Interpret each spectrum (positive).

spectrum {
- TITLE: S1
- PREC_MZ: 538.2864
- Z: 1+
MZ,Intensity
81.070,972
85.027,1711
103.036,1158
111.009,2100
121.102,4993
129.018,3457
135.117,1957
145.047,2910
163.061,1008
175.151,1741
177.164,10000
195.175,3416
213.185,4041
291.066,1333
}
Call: Assigned ions: 213.185 C13H25O2+, 177.164 C13H21+, 121.102 C9H13+. C24H44NO12+; most likely C24H40O12 as [M+NH4]+. No structure assigned. tR 133 s.

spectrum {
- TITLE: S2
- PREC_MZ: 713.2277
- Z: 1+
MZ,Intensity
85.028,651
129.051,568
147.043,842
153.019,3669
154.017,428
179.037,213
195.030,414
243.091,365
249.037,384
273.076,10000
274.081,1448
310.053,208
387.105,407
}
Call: Fragments: 273.076 C15H13O5+, 195.030 C9H7O5+, 153.019 C7H5O4+, 147.043 C9H7O2+, 85.028 C4H5O2+. C32H41O18+; most likely C32H40O18 as [M+H]+. No structure assigned. tR 111 s.
Structure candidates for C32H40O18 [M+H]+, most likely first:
- 0.08 CC1OC(OC2C(O)C(COC3OCC(O)C(O)C3O)OC(Oc3cc(O)c4c(c3)OC(c3ccc(O)cc3)CC4=O)C2O)C(O)C(O)C1O
- 0.05 Theaflavanoside II, CC1OC(OC2C(Oc3cc(O)c4c(c3)OC(c3ccc(O)cc3)CC4=O)OC(COC3OCC(O)C(O)C3O)C(O)C2O)C(O)C(O)C1O
- 0.87 none of these

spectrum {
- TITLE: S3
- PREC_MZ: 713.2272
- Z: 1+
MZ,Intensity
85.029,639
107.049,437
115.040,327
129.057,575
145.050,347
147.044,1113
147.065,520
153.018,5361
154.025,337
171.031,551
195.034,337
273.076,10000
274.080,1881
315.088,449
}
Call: Peaks explained: 273.076 C15H13O5+, 153.018 C7H5O4+, 147.044 C9H7O2+. The ion is C32H41O18+. Likely class: Flavonoids. tR 112 s.

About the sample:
Instrument: Maxis II HD Bruker q-TOF
Study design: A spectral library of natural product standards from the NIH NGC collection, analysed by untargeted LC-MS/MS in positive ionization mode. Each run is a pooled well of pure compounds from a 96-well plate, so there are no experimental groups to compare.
Material: methyl 2-(9,10a-dihydroxy-4a-methoxy-1-methyl-5,10-dioxo-3,4-dihydro-1H-benzo[g]isochromen-3-yl)acetate
Run type: standard
Dataset: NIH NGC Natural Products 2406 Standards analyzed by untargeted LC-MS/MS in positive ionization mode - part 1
Keywords: Natural Products, NIH, Standards, Spectral libraries, Pure compounds
